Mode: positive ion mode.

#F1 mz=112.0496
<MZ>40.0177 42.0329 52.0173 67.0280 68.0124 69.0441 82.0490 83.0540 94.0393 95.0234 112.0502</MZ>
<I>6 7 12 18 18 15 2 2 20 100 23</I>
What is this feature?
Level 2: Cytosine | C4H5N3O | [M+H]+ | Nc1ccnc(=O)[nH]1. (Organoheterocyclic compounds / Diazines). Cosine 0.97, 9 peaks. Observed at 3.3 min.
Peaks:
- 40.0177 = C2H2N+
- 42.0329 = C2H4N+
- 52.0173 = C3H2N+
- 67.0280 = C3H3N2+
- 68.0124 = C3H2NO+
- 69.0441 = C3H5N2+
- 94.0393 = C4H4N3+
- 95.0234 = C4H3N2O+
- 112.0502 = C4H6N3O+ precursor

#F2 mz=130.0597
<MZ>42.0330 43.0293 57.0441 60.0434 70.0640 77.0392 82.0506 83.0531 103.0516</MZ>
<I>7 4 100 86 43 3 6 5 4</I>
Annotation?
C4H8N3O2+; most likely C4H7N3O2 as [M+H]+. No structure assigned. Observed at 3.3 min.
Ranked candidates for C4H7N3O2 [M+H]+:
- 0.33 2-amino-4-hydroxy-3-methyl-4H-imidazol-5-one, CN1C(=N)NC(=O)C1O
- 0.04 5-hydroxy-2-methyliminoimidazolidin-4-one, CN=C1NC(=O)C(O)N1
- 0.63 not listed
Peaks:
- 42.0330 = C2H4N+
- 57.0441 = C2H5N2+
- 60.0434 = C2H6NO+
- 103.0516 = C3H7N2O2+

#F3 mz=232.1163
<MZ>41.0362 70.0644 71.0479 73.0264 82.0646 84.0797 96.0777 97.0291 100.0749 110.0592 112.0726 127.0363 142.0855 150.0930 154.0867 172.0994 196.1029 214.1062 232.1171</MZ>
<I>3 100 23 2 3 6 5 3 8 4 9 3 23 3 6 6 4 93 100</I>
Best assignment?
Ion formula C10H18NO5+; adduct and structure open. Observed at 3.3 min.
Peaks:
- 70.0644 = C4H8N+
- 71.0479 = C4H7O+
- 84.0797 = C5H10N+
- 100.0749 = C5H10NO+
- 110.0592 = C6H8NO+
- 142.0855 = C7H12NO2+
- 154.0867 = C8H12NO2+
- 214.1062 = C10H16NO4+
- 232.1171 = C10H18NO5+ precursor

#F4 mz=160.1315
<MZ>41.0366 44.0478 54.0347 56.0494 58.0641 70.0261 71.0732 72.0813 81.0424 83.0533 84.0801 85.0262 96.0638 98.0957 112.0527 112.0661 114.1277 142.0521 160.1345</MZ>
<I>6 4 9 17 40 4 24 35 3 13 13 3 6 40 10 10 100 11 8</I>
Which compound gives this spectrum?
Ion formula C8H18NO2+; adduct and structure open. Likely class: Carboxylic acids and derivatives. Observed at 3.3 min.
Peaks:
- 41.0366 = C3H5+
- 44.0478 = C2H6N+
- 54.0347 = C3H4N+
- 56.0494 = C3H6N+
- 58.0641 = C3H8N+
- 72.0813 = C4H10N+
- 84.0801 = C5H10N+
- 98.0957 = C6H12N+
- 114.1277 = C7H16N+

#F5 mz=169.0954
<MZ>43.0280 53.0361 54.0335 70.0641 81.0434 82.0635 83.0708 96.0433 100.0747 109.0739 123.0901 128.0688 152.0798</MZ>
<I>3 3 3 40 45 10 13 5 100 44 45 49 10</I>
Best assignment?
Ion formula C8H13N2O2+; adduct and structure open. Likely class: Carboxylic acids and derivatives. Observed at 3.4 min.
Peaks:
- 70.0641 = C4H8N+
- 81.0434 = C4H5N2+
- 82.0635 = C5H8N+
- 96.0433 = C5H6NO+
- 100.0747 = C5H10NO+
- 109.0739 = C6H9N2+
- 123.0901 = C7H11N2+
- 128.0688 = C6H10NO2+

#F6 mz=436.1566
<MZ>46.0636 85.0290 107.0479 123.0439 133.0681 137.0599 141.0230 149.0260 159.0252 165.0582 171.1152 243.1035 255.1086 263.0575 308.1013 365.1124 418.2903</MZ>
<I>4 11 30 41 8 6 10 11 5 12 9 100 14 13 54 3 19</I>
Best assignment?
Ion formula C21H26NO9+; adduct and structure open. Likely class: Isoflavonoids. Observed at 3.4 min.
Peaks:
- 85.0290 = C4H5O2+
- 107.0479 = C7H7O+
- 123.0439 = C7H7O2+
- 137.0599 = C8H9O2+
- 171.1152 = C13H15+

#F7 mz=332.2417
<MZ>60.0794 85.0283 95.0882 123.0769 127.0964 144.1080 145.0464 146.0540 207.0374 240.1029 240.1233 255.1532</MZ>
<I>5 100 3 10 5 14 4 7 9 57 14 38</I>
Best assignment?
Lipid: CAR 10:0;O (C17H33NO5, [M+H]+). Observed at 3.4 min.
Peaks:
- 60.0794 = C3H10N+
- 85.0283 = C4H5O2+

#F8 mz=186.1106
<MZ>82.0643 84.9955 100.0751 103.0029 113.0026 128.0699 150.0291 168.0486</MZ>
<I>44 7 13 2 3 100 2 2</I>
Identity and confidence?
C9H16NO3+; most likely C9H15NO3 as [M+H]+. No structure assigned. Likely class: Carboxylic acids and derivatives. Observed at 3.4 min.
Peaks:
- 82.0643 = C5H8N+
- 100.0751 = C5H10NO+
- 128.0699 = C6H10NO2+

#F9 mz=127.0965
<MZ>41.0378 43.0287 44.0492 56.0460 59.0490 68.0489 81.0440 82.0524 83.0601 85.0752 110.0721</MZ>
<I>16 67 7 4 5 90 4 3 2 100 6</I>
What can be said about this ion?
Ion formula C5H11N4+; adduct and structure open. Likely class: Organonitrogen compounds. Observed at 3.4 min.
Peaks:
- 41.0378 = C3H5+
- 44.0492 = C2H6N+
- 68.0489 = C4H6N+
- 85.0752 = C4H9N2+
- 110.0721 = C5H8N3+

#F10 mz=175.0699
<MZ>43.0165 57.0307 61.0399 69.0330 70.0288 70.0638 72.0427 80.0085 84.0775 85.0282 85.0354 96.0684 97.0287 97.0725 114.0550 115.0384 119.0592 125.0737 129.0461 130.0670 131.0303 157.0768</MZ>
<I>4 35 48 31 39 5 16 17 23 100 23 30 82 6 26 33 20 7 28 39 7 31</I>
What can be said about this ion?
Ion formula C6H11N2O4+; adduct and structure open. Observed at 3.4 min.
Peaks:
- 43.0165 = C2H3O+
- 69.0330 = C4H5O+
- 70.0288 = C3H4NO+
- 70.0638 = C4H8N+
- 72.0427 = C3H6NO+
- 85.0282 = C4H5O2+
- 97.0287 = C5H5O2+
- 114.0550 = C5H8NO2+
- 115.0384 = C5H7O3+

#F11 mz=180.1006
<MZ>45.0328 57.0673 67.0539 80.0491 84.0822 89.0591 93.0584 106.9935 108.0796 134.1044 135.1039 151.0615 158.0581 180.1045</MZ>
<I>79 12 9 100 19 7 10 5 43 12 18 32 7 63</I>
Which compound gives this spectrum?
Ion formula C10H14NO2+; adduct and structure open. Observed at 3.5 min.
Ranked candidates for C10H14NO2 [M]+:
- 0.15 2-pyridin-1-ium-1-ylpentanoic acid, CCCC(C(=O)O)[n+]1ccccc1
- 0.05 3-methyl-2-pyridin-1-ium-1-ylbutanoic acid, CC(C)C(C(=O)O)[n+]1ccccc1
- 0.80 not listed
Peaks:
- 45.0328 = C2H5O+
- 67.0539 = C5H7+
- 80.0491 = C5H6N+
- 84.0822 = C5H10N+
- 108.0796 = C7H10N+

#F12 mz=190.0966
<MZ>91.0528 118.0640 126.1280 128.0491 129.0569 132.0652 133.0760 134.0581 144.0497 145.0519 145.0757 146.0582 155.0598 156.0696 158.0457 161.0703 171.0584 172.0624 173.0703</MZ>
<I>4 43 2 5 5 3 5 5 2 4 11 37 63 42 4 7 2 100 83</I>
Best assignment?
C10H12N3O+; most likely C10H11N3O as [M+H]+. No structure assigned. Observed at 3.5 min.
Peaks:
- 118.0640 = C8H8N+
- 128.0491 = C9H6N+
- 133.0760 = C8H9N2+
- 134.0581 = C8H8NO+
- 145.0757 = C9H9N2+
- 146.0582 = C9H8NO+
- 155.0598 = C10H7N2+
- 161.0703 = C9H9N2O+
- 173.0703 = C10H9N2O+

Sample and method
Study design: Metabolites in vinegar were profiled by UPLC-QTOF-MS.
Preparation in this study: UPLC-QTOF-MS of vinegar, positive mode.
Run type: pooled QC
Method: positive mode UPLC-QTOF
Title: Analysis of metabolites in vinegar using UPLC-Qtof-MS
